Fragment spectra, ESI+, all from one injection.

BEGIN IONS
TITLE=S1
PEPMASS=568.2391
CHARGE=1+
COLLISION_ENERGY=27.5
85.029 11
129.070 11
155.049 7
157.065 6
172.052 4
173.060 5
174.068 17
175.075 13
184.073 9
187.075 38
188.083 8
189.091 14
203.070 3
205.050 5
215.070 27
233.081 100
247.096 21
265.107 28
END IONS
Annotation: Peaks explained: 265.107 C14H17O5+, 233.081 C13H13O4+, 215.070 C13H11O3+, 187.075 C12H11O2+. Ion C27H38NO12+, likely [M+NH4]+ of C27H34O12; structure open. Likely class: Lignan glycosides.

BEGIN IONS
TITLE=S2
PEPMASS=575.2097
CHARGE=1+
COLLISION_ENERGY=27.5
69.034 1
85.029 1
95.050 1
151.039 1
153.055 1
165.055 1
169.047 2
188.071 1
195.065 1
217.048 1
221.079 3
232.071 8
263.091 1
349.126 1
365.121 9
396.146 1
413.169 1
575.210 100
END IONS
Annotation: Fragments: 365.121 C16H22NaO8+, 349.126 C16H22NaO7+, 221.079 C10H14NaO4+, 169.047 C6H10NaO4+, 151.039 C8H7O3+, 85.029 C4H5O2+. Ion C27H36NaO12+, likely [M+Na]+ of C27H36O12; structure open.

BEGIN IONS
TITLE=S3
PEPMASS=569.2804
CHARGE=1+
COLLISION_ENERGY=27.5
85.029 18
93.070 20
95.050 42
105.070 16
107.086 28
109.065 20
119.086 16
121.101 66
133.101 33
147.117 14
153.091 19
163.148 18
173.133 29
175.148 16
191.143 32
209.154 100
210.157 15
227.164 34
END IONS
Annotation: Peaks explained: 227.164 C13H23O3+, 209.154 C13H21O2+, 121.101 C9H13+, 95.050 C6H7O+. The ion is C25H45O14+.

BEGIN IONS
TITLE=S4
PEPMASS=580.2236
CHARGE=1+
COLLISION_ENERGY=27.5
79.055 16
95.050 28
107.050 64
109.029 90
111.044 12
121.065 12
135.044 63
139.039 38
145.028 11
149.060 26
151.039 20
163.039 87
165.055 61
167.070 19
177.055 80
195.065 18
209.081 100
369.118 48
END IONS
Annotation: Fragments: 209.081 C11H13O4+, 163.039 C9H7O3+, 109.029 C6H5O2+. Ion C24H38NO15+, likely [M+NH4]+ of C24H34O15; structure open.

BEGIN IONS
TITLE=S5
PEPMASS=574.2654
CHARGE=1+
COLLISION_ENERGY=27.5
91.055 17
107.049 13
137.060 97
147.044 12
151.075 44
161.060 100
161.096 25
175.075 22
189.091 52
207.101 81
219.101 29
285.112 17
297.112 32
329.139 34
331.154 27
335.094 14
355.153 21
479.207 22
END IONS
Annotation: Fragment formulas: 161.060 C10H9O2+, 137.060 C8H9O2+. Ion C30H40NO10+, likely [M+NH4]+ of C30H36O10; structure open.
Ranked candidates for C30H36O10 [M+NH4]+: COc1cc(C(O)C(CO)Oc2ccc(C3Oc4c(OC)cc(CCCO)cc4C3CO)cc2OC)ccc1O, p=38%; something else, p=62%

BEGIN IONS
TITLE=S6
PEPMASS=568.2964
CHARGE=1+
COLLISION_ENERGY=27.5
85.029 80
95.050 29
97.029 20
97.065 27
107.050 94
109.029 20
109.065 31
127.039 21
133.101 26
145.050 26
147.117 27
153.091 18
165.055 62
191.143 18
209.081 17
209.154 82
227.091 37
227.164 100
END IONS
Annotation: Peaks explained: 227.164 C13H23O3+, 227.091 C11H15O5+, 209.154 C13H21O2+, 165.055 C9H9O3+, 107.050 C7H7O+, 85.029 C4H5O2+. Ion C25H46NO13+, likely [M+NH4]+ of C25H42O13; structure open.

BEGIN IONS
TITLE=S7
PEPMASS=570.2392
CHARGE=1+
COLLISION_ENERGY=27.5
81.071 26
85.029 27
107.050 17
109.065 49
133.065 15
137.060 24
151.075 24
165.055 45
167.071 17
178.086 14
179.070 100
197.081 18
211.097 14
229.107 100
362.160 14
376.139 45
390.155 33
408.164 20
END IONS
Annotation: Fragments: 229.107 C11H17O5+, 179.070 C10H11O3+, 109.065 C7H9O+. The ion is C23H40NO15+.

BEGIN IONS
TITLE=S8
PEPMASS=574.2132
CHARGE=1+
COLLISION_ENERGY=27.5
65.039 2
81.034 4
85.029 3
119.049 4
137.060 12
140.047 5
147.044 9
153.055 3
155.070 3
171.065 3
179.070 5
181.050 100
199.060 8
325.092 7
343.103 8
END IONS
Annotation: Assigned ions: 181.050 C9H9O4+, 147.044 C9H7O2+, 137.060 C8H9O2+. Ion C25H36NO14+, likely [M+NH4]+ of C25H32O14; structure open. Likely class: Tannins.

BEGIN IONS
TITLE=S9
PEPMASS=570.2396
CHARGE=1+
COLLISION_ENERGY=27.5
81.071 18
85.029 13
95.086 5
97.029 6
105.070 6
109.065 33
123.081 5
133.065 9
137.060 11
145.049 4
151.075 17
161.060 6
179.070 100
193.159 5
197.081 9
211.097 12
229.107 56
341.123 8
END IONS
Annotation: Main product ions: 229.107 C11H17O5+, 179.070 C10H11O3+, 109.065 C7H9O+. Ion C23H40NO15+, likely [M+NH4]+ of C23H36O15; structure open.

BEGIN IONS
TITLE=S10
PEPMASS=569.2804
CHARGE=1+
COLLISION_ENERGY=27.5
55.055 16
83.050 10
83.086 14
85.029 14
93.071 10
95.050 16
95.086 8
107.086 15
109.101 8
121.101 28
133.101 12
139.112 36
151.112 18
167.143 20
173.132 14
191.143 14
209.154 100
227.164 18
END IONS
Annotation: Fragments: 209.154 C13H21O2+, 167.143 C11H19O+, 139.112 C9H15O+, 121.101 C9H13+. The ion is C25H45O14+.

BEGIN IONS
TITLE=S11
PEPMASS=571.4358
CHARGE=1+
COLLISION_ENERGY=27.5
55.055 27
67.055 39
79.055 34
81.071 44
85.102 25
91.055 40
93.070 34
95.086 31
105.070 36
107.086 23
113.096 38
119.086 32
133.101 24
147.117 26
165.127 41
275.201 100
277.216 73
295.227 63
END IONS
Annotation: Fragment formulas: 295.227 C18H31O3+, 277.216 C18H29O2+, 275.201 C18H27O2+, 165.127 C11H17O+, 91.055 C7H7+, 81.071 C6H9+. Best ion formula, uncertain: C36H59O5+.

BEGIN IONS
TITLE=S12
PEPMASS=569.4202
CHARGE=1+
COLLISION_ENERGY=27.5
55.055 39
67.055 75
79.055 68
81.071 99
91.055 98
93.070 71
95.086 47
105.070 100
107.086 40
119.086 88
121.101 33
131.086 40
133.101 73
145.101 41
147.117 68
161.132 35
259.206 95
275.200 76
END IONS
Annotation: Fragment formulas: 119.086 C9H11+, 105.070 C8H9+, 91.055 C7H7+, 81.071 C6H9+. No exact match. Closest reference: alisol A 24-acetate, CC(=O)OC(C(O)CC(C)C1=C2CC(O)C3C4(C)CCC(=O)C(C)(C)C4CCC3(C)C2(C)CC1)C(C)(C)O ([M+H-H2O]+ 515.3731), shifted by +54.0470 (+C4H6). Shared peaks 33, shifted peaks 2. Ion formula C36H57O5+. The link is tentative.

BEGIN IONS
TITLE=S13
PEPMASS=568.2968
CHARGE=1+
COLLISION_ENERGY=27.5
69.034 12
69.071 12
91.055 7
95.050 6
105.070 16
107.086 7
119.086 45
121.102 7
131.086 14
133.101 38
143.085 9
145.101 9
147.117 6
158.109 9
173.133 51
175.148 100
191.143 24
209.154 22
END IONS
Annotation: Ion C25H46NO13+, likely [M+NH4]+ of C25H42O13; structure open.

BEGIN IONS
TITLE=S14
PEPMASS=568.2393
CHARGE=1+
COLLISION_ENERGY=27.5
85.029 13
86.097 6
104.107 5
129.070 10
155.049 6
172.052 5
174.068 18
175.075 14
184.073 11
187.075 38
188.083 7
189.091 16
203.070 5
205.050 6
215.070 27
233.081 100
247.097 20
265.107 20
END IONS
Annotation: Fragments: 265.107 C14H17O5+, 247.097 C14H15O4+, 233.081 C13H13O4+, 215.070 C13H11O3+, 189.091 C12H13O2+, 187.075 C12H11O2+. Ion C27H38NO12+, likely [M+NH4]+ of C27H34O12; structure open. Likely class: Lignan glycosides.

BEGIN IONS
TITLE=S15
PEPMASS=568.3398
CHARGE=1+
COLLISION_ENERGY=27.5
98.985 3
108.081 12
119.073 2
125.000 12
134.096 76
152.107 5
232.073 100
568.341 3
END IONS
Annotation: Assigned ions: 232.073 C9H15NO4P+, 134.096 C9H12N+, 125.000 C2H6O4P+, 108.081 C7H10N+. Best ion formula, uncertain: C30H51NO7P+. Likely class: Glycerophospholipids.

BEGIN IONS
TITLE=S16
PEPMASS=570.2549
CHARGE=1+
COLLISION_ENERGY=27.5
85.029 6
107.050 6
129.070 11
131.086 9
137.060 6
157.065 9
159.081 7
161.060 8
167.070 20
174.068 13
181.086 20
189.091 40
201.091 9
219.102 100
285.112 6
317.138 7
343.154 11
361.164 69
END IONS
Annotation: Fragment formulas: 361.164 C20H25O6+, 219.102 C13H15O3+, 189.091 C12H13O2+. Ion C27H40NO12+, likely [M+NH4]+ of C27H36O12; structure open.

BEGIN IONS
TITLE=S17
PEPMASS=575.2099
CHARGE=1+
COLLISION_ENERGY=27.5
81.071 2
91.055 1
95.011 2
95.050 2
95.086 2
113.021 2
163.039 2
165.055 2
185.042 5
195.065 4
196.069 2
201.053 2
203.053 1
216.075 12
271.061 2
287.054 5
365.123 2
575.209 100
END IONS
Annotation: Peaks explained: 271.061 C15H11O5+, 201.053 C10H10NaO3+, 195.065 C10H11O4+, 185.042 C6H10NaO5+, 165.055 C9H9O3+, 113.021 C3H6NaO3+. Ion C27H36NaO12+, likely [M+Na]+ of C27H36O12; structure open.
Ranked candidates for C27H36O12 [M+Na]+: C=CCc1cc(OC)c(OC(COC2OC(CO)C(O)C(O)C2O)C(O)c2ccc(O)c(OC)c2)c(OC)c1 (in silico), p=9%; C=CCc1cc(OC)c(OC(CO)C(OC2OC(CO)C(O)C(O)C2O)c2ccc(O)c(OC)c2)c(OC)c1 (in silico), p=5%; something else, p=86%

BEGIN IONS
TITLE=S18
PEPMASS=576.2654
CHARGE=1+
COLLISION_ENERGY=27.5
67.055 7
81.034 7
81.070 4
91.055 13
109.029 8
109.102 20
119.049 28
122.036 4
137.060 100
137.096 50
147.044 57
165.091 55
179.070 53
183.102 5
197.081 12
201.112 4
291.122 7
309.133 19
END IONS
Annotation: Fragment formulas: 165.091 C10H13O2+, 147.044 C9H7O2+, 137.060 C8H9O2+. Ion C26H42NO13+, likely [M+NH4]+ of C26H38O13; structure open.

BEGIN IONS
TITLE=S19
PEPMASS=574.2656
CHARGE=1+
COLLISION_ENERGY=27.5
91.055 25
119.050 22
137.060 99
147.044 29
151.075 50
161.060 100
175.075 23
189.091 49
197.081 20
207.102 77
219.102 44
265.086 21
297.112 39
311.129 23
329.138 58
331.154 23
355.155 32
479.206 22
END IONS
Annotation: Fragments: 329.138 C19H21O5+, 207.102 C12H15O3+, 161.060 C10H9O2+, 137.060 C8H9O2+. Ion C30H40NO10+, likely [M+NH4]+ of C30H36O10; structure open.
Ranked candidates for C30H36O10 [M+NH4]+: COc1cc(C(O)C(CO)Oc2ccc(C3Oc4c(OC)cc(CCCO)cc4C3CO)cc2OC)ccc1O, p=38%; something else, p=62%

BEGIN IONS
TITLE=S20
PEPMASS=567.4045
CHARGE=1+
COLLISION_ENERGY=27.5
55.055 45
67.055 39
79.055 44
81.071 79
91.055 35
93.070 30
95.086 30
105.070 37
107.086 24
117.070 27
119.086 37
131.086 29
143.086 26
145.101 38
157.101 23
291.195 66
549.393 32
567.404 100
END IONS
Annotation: Fragment formulas: 291.195 C18H27O3+, 81.071 C6H9+, 55.055 C4H7+. The ion is C36H55O5+.

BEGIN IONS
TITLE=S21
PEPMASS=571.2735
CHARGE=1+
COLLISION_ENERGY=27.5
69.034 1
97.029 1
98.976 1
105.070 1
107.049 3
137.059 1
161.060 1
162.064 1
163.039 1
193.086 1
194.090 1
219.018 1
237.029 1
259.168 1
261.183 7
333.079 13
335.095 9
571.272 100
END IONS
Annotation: Peaks explained: 335.095 C11H20NaO10+, 333.079 C11H18NaO10+, 261.183 C15H26NaO2+. Ion C26H44NaO12+, likely [M+Na]+ of C26H44O12; structure open.

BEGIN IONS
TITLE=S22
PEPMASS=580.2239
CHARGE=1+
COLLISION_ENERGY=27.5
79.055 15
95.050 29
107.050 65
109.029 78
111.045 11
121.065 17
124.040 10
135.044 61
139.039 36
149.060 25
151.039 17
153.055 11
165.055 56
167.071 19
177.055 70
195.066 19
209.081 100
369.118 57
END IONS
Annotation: Peaks explained: 369.118 C17H21O9+, 209.081 C11H13O4+, 177.055 C10H9O3+, 135.044 C8H7O2+, 109.029 C6H5O2+, 107.050 C7H7O+. Ion C24H38NO15+, likely [M+NH4]+ of C24H34O15; structure open.

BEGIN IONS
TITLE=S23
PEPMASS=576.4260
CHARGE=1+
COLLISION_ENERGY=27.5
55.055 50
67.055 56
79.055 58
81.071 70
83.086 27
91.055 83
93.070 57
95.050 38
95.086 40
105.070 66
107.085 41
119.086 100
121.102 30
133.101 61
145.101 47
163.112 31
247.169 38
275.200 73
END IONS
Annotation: Assigned ions: 275.200 C18H27O2+, 119.086 C9H11+, 91.055 C7H7+, 81.071 C6H9+. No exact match. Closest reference: Zizyberanalic acid, C=C(C)C1CCC2(C(=O)O)CCC3(C)C(CCC4C5(C)C(C=O)C(O)C(C)(C)C5CCC43C)C12 ([M+NH4]+ 488.3734), shifted by +88.0524 (+C4H8O2). (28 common, 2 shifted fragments) Likely C34H54O6, observed as [M+NH4]+. The link is tentative.

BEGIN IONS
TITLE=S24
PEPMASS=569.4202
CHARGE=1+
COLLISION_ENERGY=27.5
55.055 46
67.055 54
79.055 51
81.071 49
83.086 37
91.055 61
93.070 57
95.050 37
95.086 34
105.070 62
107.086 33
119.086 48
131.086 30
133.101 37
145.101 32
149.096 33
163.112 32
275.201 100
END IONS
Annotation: Assigned ions: 275.201 C18H27O2+, 105.070 C8H9+. The ion is C36H57O5+.

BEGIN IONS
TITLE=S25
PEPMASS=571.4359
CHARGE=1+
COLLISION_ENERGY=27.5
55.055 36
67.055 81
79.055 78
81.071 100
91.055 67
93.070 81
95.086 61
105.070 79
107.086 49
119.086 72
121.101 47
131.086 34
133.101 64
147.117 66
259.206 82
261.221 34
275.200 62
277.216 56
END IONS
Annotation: Fragment formulas: 259.206 C18H27O+, 93.070 C7H9+, 81.071 C6H9+, 67.055 C5H7+. The ion is C36H59O5+.

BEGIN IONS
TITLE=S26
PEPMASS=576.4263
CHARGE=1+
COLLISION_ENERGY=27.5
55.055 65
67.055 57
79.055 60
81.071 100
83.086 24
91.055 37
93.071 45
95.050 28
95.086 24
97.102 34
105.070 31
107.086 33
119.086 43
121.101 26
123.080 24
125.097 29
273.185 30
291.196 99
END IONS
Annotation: Main product ions: 291.196 C18H27O3+, 81.071 C6H9+. The ion is C34H58NO6+.

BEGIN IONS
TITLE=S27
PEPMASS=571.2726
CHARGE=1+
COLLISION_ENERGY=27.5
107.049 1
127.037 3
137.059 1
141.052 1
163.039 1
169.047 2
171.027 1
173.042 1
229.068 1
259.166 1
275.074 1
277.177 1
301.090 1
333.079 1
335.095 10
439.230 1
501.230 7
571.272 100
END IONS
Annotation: Fragments: 501.230 C22H38NaO11+, 335.095 C11H20NaO10+, 127.037 C4H8NaO3+. Ion C26H44NaO12+, likely [M+Na]+ of C26H44O12; structure open.

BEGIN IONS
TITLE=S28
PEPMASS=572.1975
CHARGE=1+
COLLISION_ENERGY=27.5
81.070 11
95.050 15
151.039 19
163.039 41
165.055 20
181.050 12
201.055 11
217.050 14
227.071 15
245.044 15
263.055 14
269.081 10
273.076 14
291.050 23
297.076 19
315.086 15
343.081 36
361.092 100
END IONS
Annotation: Ion C25H34NO14+, likely [M+NH4]+ of C25H30O14; structure open.

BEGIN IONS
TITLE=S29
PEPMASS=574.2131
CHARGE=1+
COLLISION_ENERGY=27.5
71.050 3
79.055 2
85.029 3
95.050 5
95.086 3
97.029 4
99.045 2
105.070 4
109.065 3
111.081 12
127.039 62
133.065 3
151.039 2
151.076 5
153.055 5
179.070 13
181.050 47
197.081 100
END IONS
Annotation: Fragment formulas: 197.081 C10H13O4+, 127.039 C6H7O3+. Ion C25H36NO14+, likely [M+NH4]+ of C25H32O14; structure open.
